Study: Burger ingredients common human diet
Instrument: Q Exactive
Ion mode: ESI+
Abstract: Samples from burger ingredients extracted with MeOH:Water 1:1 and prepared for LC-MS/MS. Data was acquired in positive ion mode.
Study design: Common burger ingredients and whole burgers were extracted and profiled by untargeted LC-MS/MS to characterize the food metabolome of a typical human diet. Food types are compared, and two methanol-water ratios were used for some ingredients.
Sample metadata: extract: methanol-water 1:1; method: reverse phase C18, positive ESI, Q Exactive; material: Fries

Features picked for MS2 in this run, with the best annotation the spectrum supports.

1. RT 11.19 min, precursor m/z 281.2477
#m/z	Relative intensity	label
57.0704	13	C4H9+
69.0703	17	C5H9+
71.0495	21	C4H7O+
71.0859	11	C5H11+
81.0701	25	C6H9+
83.0857	16	C6H11+
93.0700	13	C7H9+
95.0856	25	C7H11+
97.1014	11	C7H13+
99.0442	100	C5H7O2+
107.0856	15	C8H11+
109.1013	14	C8H13+
121.1013	19	C9H13+
127.0754	19	C7H11O2+
135.1169	14	C10H15+
205.1954	23	C15H25+ loss of C3H8O2
245.2266	24	C18H29+ loss of 2 H2O
281.2476	25	C18H33O2+ precursor
-> Ion formula C18H33O2+; adduct and structure open.
Candidates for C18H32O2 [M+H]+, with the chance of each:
- 0.06 octadec-9-ene-2,5-dione, CCCCCCCCC=CCCCC(=O)CCC(C)=O
- 0.94 none of these

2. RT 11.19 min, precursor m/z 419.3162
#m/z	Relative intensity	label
57.0704	44	C4H9+
71.0859	100	C5H11+
85.1013	64	C6H13+
127.1484	3
149.0235	62	C8H5O3+
-> Formula only (level 4): C26H42O4, [M+H]+.

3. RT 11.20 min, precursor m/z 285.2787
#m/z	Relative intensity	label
55.0548	17	C4H7+
57.0705	13	C4H9+
67.0547	40	C5H7+
69.0703	28	C5H9+
71.0497	10	C4H7O+
71.0859	10	C5H11+
81.0701	71	C6H9+
83.0857	38	C6H11+
85.1013	3
95.0856	100	C7H11+
97.1013	45	C7H13+
109.1013	52	C8H13+
111.1168	15	C8H15+
123.1167	20	C9H15+
137.1328	9	C10H17+
-> Ion formula C18H37O2+; adduct and structure open.

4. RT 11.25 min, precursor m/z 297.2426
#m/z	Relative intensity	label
57.0705	79	C4H9+
67.0547	30	C5H7+
71.0859	27	C5H11+
81.0702	81	C6H9+
95.0493	24	C6H7O+
95.0857	100	C7H11+
99.0442	22	C5H7O2+
109.0649	36	C7H9O+
109.1014	49	C8H13+
121.1013	25	C9H13+
123.1169	38	C9H15+
127.1118	38	C8H15O+
135.1169	27	C10H15+
147.1168	24	C11H15+
203.1796	20	C15H23+ loss of C3H10O3
221.1908	22	C15H25O+ loss of C3H8O2
261.2214	23	C18H29O+ loss of 2 H2O
279.2323	60	C18H31O2+ loss of H2O
-> Ion formula C18H33O3+; adduct and structure open.

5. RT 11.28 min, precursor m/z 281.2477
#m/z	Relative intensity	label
57.0705	12	C4H9+
67.0546	12	C5H7+
69.0703	16	C5H9+
71.0495	19	C4H7O+
81.0701	24	C6H9+
83.0857	15	C6H11+
93.0700	15	C7H9+
95.0857	26	C7H11+
99.0442	100	C5H7O2+
107.0856	17	C8H11+
109.1013	15	C8H13+
121.1013	29	C9H13+
123.1170	13	C9H15+
127.0755	19	C7H11O2+
135.1170	22	C10H15+
205.1954	28	C15H25+ loss of C3H8O2
245.2267	20	C18H29+ loss of 2 H2O
281.2478	24	C18H33O2+ precursor
-> Ion formula C18H33O2+; adduct and structure open.
Candidates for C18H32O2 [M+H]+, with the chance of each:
- 0.06 octadec-9-ene-2,5-dione, CCCCCCCCC=CCCCC(=O)CCC(C)=O
- 0.94 none of these

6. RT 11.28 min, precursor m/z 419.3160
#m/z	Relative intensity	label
57.0704	46	C4H9+
71.0859	100	C5H11+
85.1014	66	C6H13+
149.0235	66	C8H5O3+
-> C26H43O4+ fits the precursor and fragments; [M+H]+ of C26H42O4. Structure not assigned.

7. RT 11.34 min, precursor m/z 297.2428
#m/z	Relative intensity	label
57.0704	32	C4H9+
67.0547	21	C5H7+
71.0859	38	C5H11+
81.0701	60	C6H9+
83.0858	13	C6H11+
85.1014	25	C6H13+
95.0492	16	C6H7O+
95.0856	61	C7H11+
109.0649	100	C7H9O+
109.1013	23	C8H13+
121.1014	15	C9H13+
153.0912	28	C9H13O2+
155.1431	40	C10H19O+
221.1902	67	C15H25O+ loss of C3H8O2
237.2216	14	C16H29O+ loss of C2H4O2
261.2218	15	C18H29O+ loss of 2 H2O
279.2322	85	C18H31O2+ loss of H2O
297.2426	35	C18H33O3+ precursor
-> Ion formula C18H33O3+; adduct and structure open.

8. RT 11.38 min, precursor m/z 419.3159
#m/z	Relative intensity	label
57.0705	47	C4H9+
71.0860	100	C5H11+
85.1014	62	C6H13+
127.1484	4
149.0236	69	C8H5O3+
-> Best formula C26H42O4 as [M+H]+; not identified further.

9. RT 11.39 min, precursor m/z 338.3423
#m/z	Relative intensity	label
55.0548	21	C4H7+
57.0705	46	C4H9+
69.0703	59	C5H9+
71.0860	27	C5H11+
81.0702	40	C6H9+
83.0858	56	C6H11+
95.0854	42	C7H11+
97.1014	46	C7H13+
109.1013	36	C8H13+
111.1169	23	C8H15+
114.0916	18	C6H12NO+
121.1011	24	C9H13+
123.1170	21	C9H15+
135.1170	29	C10H15+
149.1327	21	C11H17+
303.3040	31	C22H39+ loss of H2O + NH3
321.3153	39	C22H41O+ loss of NH3
338.3421	100	C22H44NO+ precursor
-> [M+H]+ of FA 22:1 amide, C22H43NO; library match, given at the level the spectrum supports.

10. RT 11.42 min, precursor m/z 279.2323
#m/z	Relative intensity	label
57.0704	17	C4H9+
67.0547	14	C5H7+
69.0702	8	C5H9+
81.0701	30	C6H9+
85.1013	11	C6H13+
93.0701	11	C7H9+
95.0493	100	C6H7O+
95.0857	35	C7H11+
109.0650	9	C7H9O+
109.1014	13	C8H13+
121.1013	12	C9H13+
133.1013	9	C10H13+
149.0235	32
219.2108	10	C16H27+ loss of C2H4O2
221.1902	32	C15H25O+ loss of C3H6O
237.2222	10	C16H29O+ loss of C2H2O
261.2220	8	C18H29O+ loss of H2O
279.2321	53	C18H31O2+ precursor
-> Ion formula C18H31O2+; adduct and structure open.

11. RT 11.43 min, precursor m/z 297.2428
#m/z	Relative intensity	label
57.0705	10	C4H9+
67.0547	7	C5H7+
69.0703	7	C5H9+
71.0859	8	C5H11+
81.0701	15	C6H9+
93.0701	7	C7H9+
95.0493	100	C6H7O+
95.0857	26	C7H11+
107.0858	7	C8H11+
109.1014	10	C8H13+
135.0807	7	C9H11O+
153.0911	19	C9H13O2+
203.1798	10	C15H23+ loss of C3H10O3
211.2059	23	C14H27O+ loss of C4H6O2
221.1904	25	C15H25O+ loss of C3H8O2
237.2221	11	C16H29O+ loss of C2H4O2
279.2324	47	C18H31O2+ loss of H2O
297.2431	8	C18H33O3+ precursor
-> Ion formula C18H33O3+; adduct and structure open.

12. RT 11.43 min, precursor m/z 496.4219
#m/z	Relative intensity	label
88.1187	3
89.0599	88
115.1392	3
133.0861	68
177.1126	20
190.0511	4
195.1231	4
283.1754	100	C12H27O7+
397.3735	3
455.3150	15
496.4201	18	C26H58NO7+ precursor
-> Ion C26H58NO7+, likely [M+NH4]+ of C26H54O7; structure open. Likely class: Organooxygen compounds.
Candidates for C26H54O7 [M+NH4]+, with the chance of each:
- 0.30 3,6,9,12,15,18-Hexaoxadotriacontan-1-ol, CCCCCCCCCCCCCCOCCOCCOCCOCCOCCOCCO
- 0.07 CCCCCCCCCCCCC(C)OCCOCCOCCOCCOCCOCCO (in silico)
- 0.63 none of these

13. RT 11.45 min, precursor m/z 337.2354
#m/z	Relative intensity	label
67.0548	7	C5H7+
69.0702	6	C5H9+
81.0701	11	C6H9+
83.0860	3
89.0599	4
93.0698	5	C7H9+
95.0857	9	C7H11+
109.1015	6	C8H13+
121.1015	4	C9H13+
123.0417	10	C5H8NaO2+
125.0214	16	C4H6NaO3+
137.0575	9	C6H10NaO2+
151.0974	3
153.0529	5	C6H10NaO3+
249.1830	100	C14H26NaO2+ loss of C4H8O2
337.2355	49	C18H34NaO4+ precursor
-> Ion formula C18H34NaO4+; adduct and structure open. This ion alone may not settle the call.

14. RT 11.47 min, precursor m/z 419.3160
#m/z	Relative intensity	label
57.0704	46	C4H9+
71.0859	100	C5H11+
85.1014	61	C6H13+
149.0236	62	C8H5O3+
-> Level 4: C26H42O4 | [M+H]+.

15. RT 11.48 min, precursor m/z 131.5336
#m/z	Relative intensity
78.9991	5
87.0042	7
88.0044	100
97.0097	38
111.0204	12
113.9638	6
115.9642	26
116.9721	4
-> Unknown.

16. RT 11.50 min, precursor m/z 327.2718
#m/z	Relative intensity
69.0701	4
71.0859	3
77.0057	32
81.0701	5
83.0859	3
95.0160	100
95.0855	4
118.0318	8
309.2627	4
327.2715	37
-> Unassigned.

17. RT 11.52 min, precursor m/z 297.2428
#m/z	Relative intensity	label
57.0704	47	C4H9+
69.0703	34	C5H9+
71.0859	41	C5H11+
81.0338	43	C5H5O+
81.0701	60	C6H9+
83.0858	30	C6H11+
85.1015	37	C6H13+
93.0700	27	C7H9+
95.0493	88	C6H7O+
95.0856	89	C7H11+
99.0441	41	C5H7O2+
109.1012	43	C8H13+
121.1013	27	C9H13+
139.0753	36	C8H11O2+
221.1901	42	C15H25O+ loss of C3H8O2
237.2223	36	C16H29O+ loss of C2H4O2
279.2320	100	C18H31O2+ loss of H2O
297.2413	27	C18H33O3+ precursor
-> Ion formula C18H33O3+; adduct and structure open.

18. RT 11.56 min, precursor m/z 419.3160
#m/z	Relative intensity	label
57.0704	41	C4H9+
71.0859	100	C5H11+
85.1014	67	C6H13+
149.0235	70	C8H5O3+
-> Level 4: C26H42O4 | [M+H]+.

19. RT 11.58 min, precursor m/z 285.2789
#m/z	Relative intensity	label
55.0548	13	C4H7+
57.0704	15	C4H9+
67.0549	24	C5H7+
69.0703	28	C5H9+
71.0494	4
71.0859	11	C5H11+
81.0702	48	C6H9+
83.0858	51	C6H11+
95.0856	100	C7H11+
97.1014	45	C7H13+
109.1014	67	C8H13+
111.1169	16	C8H15+
123.1170	28	C9H15+
137.1327	10	C10H17+
207.8687	5
249.2581	19	C18H33+ loss of 2 H2O
267.2688	9	C18H35O+ loss of H2O
-> Ion formula C18H37O2+; adduct and structure open.

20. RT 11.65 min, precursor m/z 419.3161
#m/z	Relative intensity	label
57.0704	42	C4H9+
71.0859	100	C5H11+
85.1014	57	C6H13+
149.0235	59	C8H5O3+
-> Formula C26H42O4 ([M+H]+), rings plus double bonds: 6. No structure assigned.
